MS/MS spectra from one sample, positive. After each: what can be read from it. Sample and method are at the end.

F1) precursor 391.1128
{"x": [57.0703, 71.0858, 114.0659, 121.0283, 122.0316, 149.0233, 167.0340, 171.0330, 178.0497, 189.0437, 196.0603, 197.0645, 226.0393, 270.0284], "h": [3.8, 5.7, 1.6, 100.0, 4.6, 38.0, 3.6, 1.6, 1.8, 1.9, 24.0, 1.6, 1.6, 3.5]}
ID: Composition C18H19N2O8+; not identified further. Eluted at 47 s.
Candidates for C9H9NO4 [2M+H]+, with the chance of each: m-Hydroxyhippuric acid, O=C(O)CNC(=O)c1cccc(O)c1 0.30 | Salicyluric acid, O=C(O)CNC(=O)c1ccccc1O 0.18 | 4-Hydroxyhippuric acid, O=C(O)CNC(=O)c1ccc(O)cc1 0.18 | none of these 0.34
Peaks: 71.0858 C5H11+ | 121.0283 C7H5O2+ | 149.0233 C8H5O3+ | 196.0603 C9H10NO4+

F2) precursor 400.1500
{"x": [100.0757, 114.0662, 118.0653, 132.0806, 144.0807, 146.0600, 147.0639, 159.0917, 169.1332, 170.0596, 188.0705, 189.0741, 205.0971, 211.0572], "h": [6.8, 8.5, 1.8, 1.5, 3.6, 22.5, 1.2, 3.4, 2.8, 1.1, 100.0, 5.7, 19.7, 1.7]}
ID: Level 4: C20H21N3O6 | [M+H]+. Eluted at 49 s.
Peaks: 100.0757 C5H10NO+ | 114.0662 C4H8N3O+ | 146.0600 C9H8NO+ | 188.0705 C11H10NO2+ | 205.0971 C11H13N2O2+

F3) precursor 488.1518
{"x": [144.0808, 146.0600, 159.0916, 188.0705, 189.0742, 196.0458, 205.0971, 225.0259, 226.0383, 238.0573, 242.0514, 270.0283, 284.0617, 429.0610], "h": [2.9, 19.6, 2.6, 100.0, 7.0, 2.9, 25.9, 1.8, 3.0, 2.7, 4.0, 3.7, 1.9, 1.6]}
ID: No annotation. Eluted at 50 s.

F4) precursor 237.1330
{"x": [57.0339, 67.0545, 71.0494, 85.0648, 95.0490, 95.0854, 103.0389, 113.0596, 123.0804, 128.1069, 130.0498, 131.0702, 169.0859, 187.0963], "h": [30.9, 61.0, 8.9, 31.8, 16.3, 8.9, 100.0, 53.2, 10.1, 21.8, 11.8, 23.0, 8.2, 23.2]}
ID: C10H21O6+; most likely C10H20O6 as [M+H]+. No structure assigned. Eluted at 53 s.
Peaks: 57.0339 C3H5O+ | 67.0545 C5H7+ | 71.0494 C4H7O+ | 85.0648 C5H9O+ | 95.0490 C6H7O+ | 95.0854 C7H11+ | 103.0389 C4H7O3+ | 113.0596 C6H9O2+ | 123.0804 C8H11O+ | 131.0702 C6H11O3+ | 169.0859 C9H13O3+ (loss of CH8O3) | 187.0963 C9H15O4+ (loss of CH6O2)

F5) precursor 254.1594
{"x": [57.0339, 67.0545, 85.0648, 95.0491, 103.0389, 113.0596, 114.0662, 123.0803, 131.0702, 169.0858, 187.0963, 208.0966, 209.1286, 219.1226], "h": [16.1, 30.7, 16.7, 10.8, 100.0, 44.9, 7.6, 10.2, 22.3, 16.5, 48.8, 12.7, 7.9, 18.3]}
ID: C10H24NO6+; most likely C10H20O6 as [M+NH4]+. No structure assigned. Eluted at 55 s.
Peaks: 57.0339 C3H5O+ | 67.0545 C5H7+ | 85.0648 C5H9O+ | 95.0491 C6H7O+ | 103.0389 C4H7O3+ | 113.0596 C6H9O2+ | 123.0803 C8H11O+ | 131.0702 C6H11O3+ | 169.0858 C9H13O3+ (loss of CH11NO3) | 187.0963 C9H15O4+ (loss of CH9NO2) | 219.1226 C10H19O5+ (loss of H2O + NH3)

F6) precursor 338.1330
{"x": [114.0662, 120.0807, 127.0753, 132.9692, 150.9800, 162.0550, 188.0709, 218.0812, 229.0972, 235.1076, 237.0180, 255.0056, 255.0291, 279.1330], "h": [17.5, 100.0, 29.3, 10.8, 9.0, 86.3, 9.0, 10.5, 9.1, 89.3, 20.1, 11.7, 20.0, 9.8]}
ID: C15H20N3O6+; most likely C15H19N3O6 as [M+H]+. No structure assigned. Eluted at 56 s.
Candidates for C15H19N3O6 [M+H]+, with the chance of each: Asp-Phe-Gly, NC(CC(=O)O)C(=O)NC(Cc1ccccc1)C(=O)NCC(=O)O 0.09 | NC(CC(=O)NC(Cc1ccccc1)C(=O)NCC(=O)O)C(=O)O (in silico) 0.04 | none of these 0.87
Peaks: 114.0662 C4H8N3O+ | 120.0807 C8H10N+ | 127.0753 C7H11O2+ | 162.0550 C9H8NO2+ | 188.0709 C11H10NO2+ | 218.0812 C12H12NO3+ | 229.0972 C13H13N2O2+ | 235.1076 C12H15N2O3+ | 279.1330 C14H19N2O4+ (loss of CHNO2)

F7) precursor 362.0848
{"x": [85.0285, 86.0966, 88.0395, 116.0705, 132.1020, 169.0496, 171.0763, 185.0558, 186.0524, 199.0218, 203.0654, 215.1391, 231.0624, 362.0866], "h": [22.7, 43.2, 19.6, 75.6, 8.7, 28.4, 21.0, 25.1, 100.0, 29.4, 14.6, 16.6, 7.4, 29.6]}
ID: C15H17NNaO8+; most likely C15H17NO8 as [M+Na]+. No structure assigned. Another ion of the same compound would help confirm this. Eluted at 70 s.
Peaks: 85.0285 C4H5O2+ | 86.0966 C5H12N+ | 88.0395 C3H6NO2+ | 116.0705 C5H10NO2+ | 169.0496 C8H9O4+ | 186.0524 C9H9NNaO2+ | 199.0218 C6H8NaO6+ | 231.0624 C11H12NaO4+ | 362.0866 C15H17NNaO8+ precursor

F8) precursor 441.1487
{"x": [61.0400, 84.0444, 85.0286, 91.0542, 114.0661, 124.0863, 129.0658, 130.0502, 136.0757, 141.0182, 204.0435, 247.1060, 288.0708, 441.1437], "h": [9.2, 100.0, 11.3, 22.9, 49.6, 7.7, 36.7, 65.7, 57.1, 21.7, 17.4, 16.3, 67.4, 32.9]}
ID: C19H25N2O10+; most likely C19H24N2O10 as [M+H]+. No structure assigned. Eluted at 70 s.
Candidates for C19H24N2O10 [M+H]+, with the chance of each: NC(=O)CCC(NC(=O)Cc1ccccc1)C(=O)OC1OC(C(=O)O)C(O)C(O)C1O (in silico) 0.10 | none of these 0.90
Peaks: 84.0444 C4H6NO+ | 85.0286 C4H5O2+ | 91.0542 C7H7+ | 129.0658 C5H9N2O2+ | 130.0502 C5H8NO3+ | 136.0757 C8H10NO+ | 141.0182 C6H5O4+ | 288.0708 C11H14NO8+

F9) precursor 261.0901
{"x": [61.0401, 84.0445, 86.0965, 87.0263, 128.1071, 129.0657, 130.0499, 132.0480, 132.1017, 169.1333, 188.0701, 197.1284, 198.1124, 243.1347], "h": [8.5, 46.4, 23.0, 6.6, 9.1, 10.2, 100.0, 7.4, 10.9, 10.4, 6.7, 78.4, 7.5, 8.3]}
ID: C10H17N2O4S+; most likely C10H16N2O4S as [M+H]+. No structure assigned. Eluted at 72 s.
Peaks: 84.0445 C4H6NO+ | 86.0965 C5H12N+ | 87.0263 C4H7S+ | 128.1071 C7H14NO+ | 129.0657 C5H9N2O2+ | 130.0499 C5H8NO3+ | 132.0480 C5H10NOS+ | 132.1017 C6H14NO2+ | 169.1333 C9H17N2O+ (loss of CO3S) | 197.1284 C10H17N2O2+ (loss of O2S) | 198.1124 C10H16NO3+ (loss of HNOS)

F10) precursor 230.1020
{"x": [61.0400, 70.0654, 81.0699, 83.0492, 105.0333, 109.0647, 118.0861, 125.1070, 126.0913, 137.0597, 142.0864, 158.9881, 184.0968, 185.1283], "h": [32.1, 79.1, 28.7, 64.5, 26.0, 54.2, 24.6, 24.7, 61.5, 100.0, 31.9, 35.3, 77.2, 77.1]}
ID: C10H16NO5+; most likely C10H15NO5 as [M+H]+. No structure assigned. Eluted at 77 s.
Peaks: 70.0654 C4H8N+ | 81.0699 C6H9+ | 83.0492 C5H7O+ | 105.0333 C7H5O+ | 109.0647 C7H9O+ | 118.0861 C5H12NO2+ | 126.0913 C7H12NO+ | 137.0597 C8H9O2+ (loss of C2H7NO3) | 142.0864 C7H12NO2+ (loss of C3H4O3) | 184.0968 C9H14NO3+ (loss of CH2O2)

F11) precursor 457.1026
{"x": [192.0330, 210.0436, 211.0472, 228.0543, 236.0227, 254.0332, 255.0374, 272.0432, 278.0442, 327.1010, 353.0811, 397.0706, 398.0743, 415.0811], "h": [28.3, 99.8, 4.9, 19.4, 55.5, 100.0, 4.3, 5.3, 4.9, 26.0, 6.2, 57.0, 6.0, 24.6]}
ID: No annotation. Eluted at 77 s.

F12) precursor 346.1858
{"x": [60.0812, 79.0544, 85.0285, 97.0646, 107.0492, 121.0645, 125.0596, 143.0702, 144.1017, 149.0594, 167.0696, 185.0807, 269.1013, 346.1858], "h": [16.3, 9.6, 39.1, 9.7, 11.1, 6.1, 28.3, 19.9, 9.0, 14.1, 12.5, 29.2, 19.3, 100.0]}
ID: C16H28NO7+; most likely C16H27NO7 as [M+H]+. No structure assigned. Eluted at 88 s.
Peaks: 60.0812 C3H10N+ | 79.0544 C6H7+ | 85.0285 C4H5O2+ | 97.0646 C6H9O+ | 107.0492 C7H7O+ | 121.0645 C8H9O+ | 125.0596 C7H9O2+ | 143.0702 C7H11O3+ | 144.1017 C7H14NO2+ | 149.0594 C9H9O2+ | 167.0696 C9H11O3+ | 185.0807 C9H13O4+ | 269.1013 C13H17O6+ (loss of C3H11NO) | 346.1858 C16H28NO7+ precursor

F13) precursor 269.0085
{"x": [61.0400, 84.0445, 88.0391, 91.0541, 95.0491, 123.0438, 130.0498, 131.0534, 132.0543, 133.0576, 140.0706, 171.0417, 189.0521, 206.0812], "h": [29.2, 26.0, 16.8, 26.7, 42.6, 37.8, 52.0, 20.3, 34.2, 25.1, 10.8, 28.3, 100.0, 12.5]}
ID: C9H10NaO6S+; most likely C9H10O6S as [M+Na]+. No structure assigned. Eluted at 88 s.
Peaks: 91.0541 C7H7+ | 95.0491 C6H7O+ | 123.0438 C7H7O2+ | 171.0417 C9H8NaO2+ (loss of H2O4S) | 189.0521 C9H10NaO3+ (loss of SO3)

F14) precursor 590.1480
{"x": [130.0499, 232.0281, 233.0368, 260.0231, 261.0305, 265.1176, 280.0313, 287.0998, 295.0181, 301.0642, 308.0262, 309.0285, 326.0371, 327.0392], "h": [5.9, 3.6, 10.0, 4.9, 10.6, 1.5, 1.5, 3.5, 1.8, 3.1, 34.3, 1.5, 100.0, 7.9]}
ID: No annotation. Eluted at 89 s.

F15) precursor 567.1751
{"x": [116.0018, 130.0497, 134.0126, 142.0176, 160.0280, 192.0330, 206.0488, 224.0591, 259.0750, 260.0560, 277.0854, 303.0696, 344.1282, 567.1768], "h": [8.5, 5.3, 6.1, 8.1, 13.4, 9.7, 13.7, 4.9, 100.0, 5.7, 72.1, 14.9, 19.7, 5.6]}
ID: No confident match or formula. Eluted at 90 s.

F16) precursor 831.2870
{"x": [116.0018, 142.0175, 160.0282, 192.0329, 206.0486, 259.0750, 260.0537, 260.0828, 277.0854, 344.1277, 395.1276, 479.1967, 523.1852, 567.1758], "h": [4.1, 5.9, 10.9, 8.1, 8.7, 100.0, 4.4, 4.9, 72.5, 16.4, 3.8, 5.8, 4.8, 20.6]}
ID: No confident match or formula. Eluted at 91 s.

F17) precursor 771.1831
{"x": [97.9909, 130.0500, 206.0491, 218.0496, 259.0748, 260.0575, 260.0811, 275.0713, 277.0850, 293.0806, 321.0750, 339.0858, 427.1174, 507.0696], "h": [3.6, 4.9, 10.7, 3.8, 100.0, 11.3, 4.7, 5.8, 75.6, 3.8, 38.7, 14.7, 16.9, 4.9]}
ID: Not annotated. Eluted at 91 s.

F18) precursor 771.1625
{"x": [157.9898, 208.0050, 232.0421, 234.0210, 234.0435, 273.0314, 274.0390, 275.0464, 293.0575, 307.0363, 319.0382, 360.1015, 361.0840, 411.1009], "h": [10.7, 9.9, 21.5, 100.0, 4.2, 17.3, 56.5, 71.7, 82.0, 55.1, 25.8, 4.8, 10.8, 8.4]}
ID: No confident match or formula. Eluted at 100 s.

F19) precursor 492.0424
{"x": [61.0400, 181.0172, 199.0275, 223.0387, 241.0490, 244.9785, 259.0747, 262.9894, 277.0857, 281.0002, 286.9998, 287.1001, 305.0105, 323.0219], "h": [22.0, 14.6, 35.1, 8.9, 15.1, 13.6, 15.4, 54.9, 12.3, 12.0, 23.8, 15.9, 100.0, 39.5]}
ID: Not annotated. Eluted at 105 s.

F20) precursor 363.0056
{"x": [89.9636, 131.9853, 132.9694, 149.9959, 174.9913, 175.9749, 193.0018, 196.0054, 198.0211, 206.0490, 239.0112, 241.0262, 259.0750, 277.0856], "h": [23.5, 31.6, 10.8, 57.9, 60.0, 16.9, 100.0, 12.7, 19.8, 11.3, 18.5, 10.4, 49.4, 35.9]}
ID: No annotation. Eluted at 106 s.

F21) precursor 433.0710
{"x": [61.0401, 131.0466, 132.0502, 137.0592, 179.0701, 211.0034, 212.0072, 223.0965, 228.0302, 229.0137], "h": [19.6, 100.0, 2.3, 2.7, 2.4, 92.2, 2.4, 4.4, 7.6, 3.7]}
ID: No annotation. Eluted at 107 s.

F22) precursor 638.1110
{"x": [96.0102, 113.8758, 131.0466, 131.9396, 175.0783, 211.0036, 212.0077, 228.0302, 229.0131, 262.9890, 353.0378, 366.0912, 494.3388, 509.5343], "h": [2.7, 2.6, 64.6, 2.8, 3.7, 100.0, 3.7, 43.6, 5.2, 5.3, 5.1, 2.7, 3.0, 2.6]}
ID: No confident match or formula. Eluted at 112 s.

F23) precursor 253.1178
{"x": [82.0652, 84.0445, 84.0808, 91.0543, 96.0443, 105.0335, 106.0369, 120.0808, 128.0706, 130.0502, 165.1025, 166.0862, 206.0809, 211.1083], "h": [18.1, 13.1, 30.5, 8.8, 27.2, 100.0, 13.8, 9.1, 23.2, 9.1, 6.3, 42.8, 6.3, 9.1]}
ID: C12H17N2O4+; most likely C12H16N2O4 as [M+H]+. No structure assigned. Eluted at 123 s.
Peaks: 82.0652 C5H8N+ | 84.0445 C4H6NO+ | 84.0808 C5H10N+ | 91.0543 C7H7+ | 96.0443 C5H6NO+ | 105.0335 C7H5O+ | 120.0808 C8H10N+ | 128.0706 C6H10NO2+ | 130.0502 C5H8NO3+ | 165.1025 C9H13N2O+ (loss of C3H4O3) | 166.0862 C9H12NO2+ (loss of C3H5NO2) | 206.0809 C11H12NO3+ (loss of CH5NO) | 211.1083 C10H15N2O3+ (loss of C2H2O)

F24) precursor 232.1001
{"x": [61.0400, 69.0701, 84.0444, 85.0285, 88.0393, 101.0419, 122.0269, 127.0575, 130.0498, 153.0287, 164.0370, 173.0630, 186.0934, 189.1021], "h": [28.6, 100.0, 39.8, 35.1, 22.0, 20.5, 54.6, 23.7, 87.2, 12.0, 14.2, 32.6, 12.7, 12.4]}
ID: C10H18NO3S+; most likely C10H17NO3S as [M+H]+. No structure assigned. Eluted at 127 s.
Peaks: 69.0701 C5H9+ | 84.0444 C4H6NO+ | 85.0285 C4H5O2+ | 88.0393 C3H6NO2+ | 101.0419 C5H9S+ | 122.0269 C3H8NO2S+ | 127.0575 C7H11S+ | 130.0498 C5H8NO3+ | 164.0370 C5H10NO3S+ (loss of C5H8) | 173.0630 C8H13O2S+ (loss of C2H5NO)

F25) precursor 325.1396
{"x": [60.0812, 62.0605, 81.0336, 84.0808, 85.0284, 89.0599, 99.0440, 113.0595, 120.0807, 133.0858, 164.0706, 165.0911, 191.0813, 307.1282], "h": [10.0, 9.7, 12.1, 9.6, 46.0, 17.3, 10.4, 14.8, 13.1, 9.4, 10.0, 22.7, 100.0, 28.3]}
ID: C15H21N2O6+; most likely C15H20N2O6 as [M+H]+. No structure assigned. Eluted at 147 s.
Candidates for C15H20N2O6 [M+H]+, with the chance of each: Quinoxalinedione + 2Methyl +, Cc1cc2[nH]c(=O)c(=O)n(CC(O)C(O)C(O)CO)c2cc1C 0.32 | Cc1cc2[nH]c(=O)c(=O)n(C(O)C(O)C(O)CCO)c2cc1C (in silico) 0.03 | none of these 0.65
Peaks: 60.0812 C3H10N+ | 62.0605 C2H8NO+ | 81.0336 C5H5O+ | 84.0808 C5H10N+ | 85.0284 C4H5O2+ | 89.0599 C4H9O2+ | 99.0440 C5H7O2+ | 113.0595 C6H9O2+ | 120.0807 C8H10N+ | 133.0858 C6H13O3+ | 164.0706 C9H10NO2+ | 165.0911 C10H13O2+ | 191.0813 C10H11N2O2+ | 307.1282 C15H19N2O5+ (loss of H2O)

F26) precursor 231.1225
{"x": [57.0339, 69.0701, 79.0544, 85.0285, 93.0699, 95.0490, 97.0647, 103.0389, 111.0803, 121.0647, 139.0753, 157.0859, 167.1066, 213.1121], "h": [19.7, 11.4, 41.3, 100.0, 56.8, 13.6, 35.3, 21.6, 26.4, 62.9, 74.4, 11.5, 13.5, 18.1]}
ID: C11H19O5+; most likely C11H18O5 as [M+H]+. No structure assigned. Eluted at 149 s.
Peaks: 57.0339 C3H5O+ | 69.0701 C5H9+ | 79.0544 C6H7+ | 85.0285 C4H5O2+ | 93.0699 C7H9+ | 95.0490 C6H7O+ | 97.0647 C6H9O+ | 103.0389 C4H7O3+ | 111.0803 C7H11O+ | 121.0647 C8H9O+ | 139.0753 C8H11O2+ (loss of C3H8O3) | 157.0859 C8H13O3+ (loss of C3H6O2) | 167.1066 C10H15O2+ (loss of CH2O2 + H2O) | 213.1121 C11H17O4+ (loss of H2O)

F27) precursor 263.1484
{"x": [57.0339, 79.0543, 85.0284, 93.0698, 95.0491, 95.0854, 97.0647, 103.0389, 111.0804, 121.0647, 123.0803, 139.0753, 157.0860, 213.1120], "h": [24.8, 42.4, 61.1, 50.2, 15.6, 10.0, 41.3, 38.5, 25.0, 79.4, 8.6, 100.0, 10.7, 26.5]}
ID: C12H23O6+; most likely C12H22O6 as [M+H]+. No structure assigned. Eluted at 150 s.
Peaks: 57.0339 C3H5O+ | 79.0543 C6H7+ | 85.0284 C4H5O2+ | 93.0698 C7H9+ | 95.0491 C6H7O+ | 95.0854 C7H11+ | 97.0647 C6H9O+ | 103.0389 C4H7O3+ | 111.0804 C7H11O+ | 121.0647 C8H9O+ | 123.0803 C8H11O+ | 139.0753 C8H11O2+ | 157.0860 C8H13O3+ | 213.1120 C11H17O4+ (loss of CH6O2)

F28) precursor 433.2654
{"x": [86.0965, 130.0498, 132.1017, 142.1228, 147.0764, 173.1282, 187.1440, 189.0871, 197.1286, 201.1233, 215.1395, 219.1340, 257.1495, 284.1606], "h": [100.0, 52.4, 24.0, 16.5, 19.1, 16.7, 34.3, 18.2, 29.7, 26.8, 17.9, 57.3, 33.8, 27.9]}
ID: C19H37N4O7+; most likely C19H36N4O7 as [M+H]+. No structure assigned. Class: Polypeptides. Eluted at 153 s.
Peaks: 86.0965 C5H12N+ | 130.0498 C5H8NO3+ | 132.1017 C6H14NO2+ | 142.1228 C8H16NO+ | 147.0764 C5H11N2O3+ | 173.1282 C8H17N2O2+ | 187.1440 C9H19N2O2+ | 189.0871 C7H13N2O4+ | 197.1286 C10H17N2O2+ | 201.1233 C9H17N2O3+ | 215.1395 C10H19N2O3+ | 219.1340 C9H19N2O4+ | 257.1495 C12H21N2O4+ | 284.1606 C13H22N3O4+

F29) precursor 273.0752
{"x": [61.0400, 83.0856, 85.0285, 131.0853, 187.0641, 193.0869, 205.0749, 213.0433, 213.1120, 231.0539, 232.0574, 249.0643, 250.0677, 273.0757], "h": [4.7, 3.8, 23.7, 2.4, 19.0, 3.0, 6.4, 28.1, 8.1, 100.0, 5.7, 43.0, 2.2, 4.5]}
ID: Not annotated. Eluted at 158 s.

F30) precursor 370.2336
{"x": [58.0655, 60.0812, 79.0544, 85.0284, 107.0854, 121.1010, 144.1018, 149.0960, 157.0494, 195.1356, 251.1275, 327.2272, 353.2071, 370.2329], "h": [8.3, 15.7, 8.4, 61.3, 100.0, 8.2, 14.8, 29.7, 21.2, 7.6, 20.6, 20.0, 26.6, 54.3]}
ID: C18H32N3O5+ fits the precursor and fragments; [M+H]+ of C18H31N3O5. Structure not assigned. Eluted at 160 s.
Peaks: 58.0655 C3H8N+ | 60.0812 C3H10N+ | 79.0544 C6H7+ | 85.0284 C4H5O2+ | 107.0854 C8H11+ | 121.1010 C9H13+ | 144.1018 C7H14NO2+ | 149.0960 C10H13O+ | 157.0494 C7H9O4+ | 251.1275 C14H19O4+ | 327.2272 C17H31N2O4+ (loss of HNCO) | 353.2071 C18H29N2O5+ (loss of NH3) | 370.2329 C18H32N3O5+ precursor

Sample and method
Sample origin: Homo sapiens
MS platform: Q Exactive
Study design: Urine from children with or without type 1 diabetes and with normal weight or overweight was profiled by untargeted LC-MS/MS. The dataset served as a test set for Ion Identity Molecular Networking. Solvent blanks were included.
Run details: material: urine; method: C18 RP-UHPLC, positive mode, Q Exactive
Project: IIN - Seed Urine Data
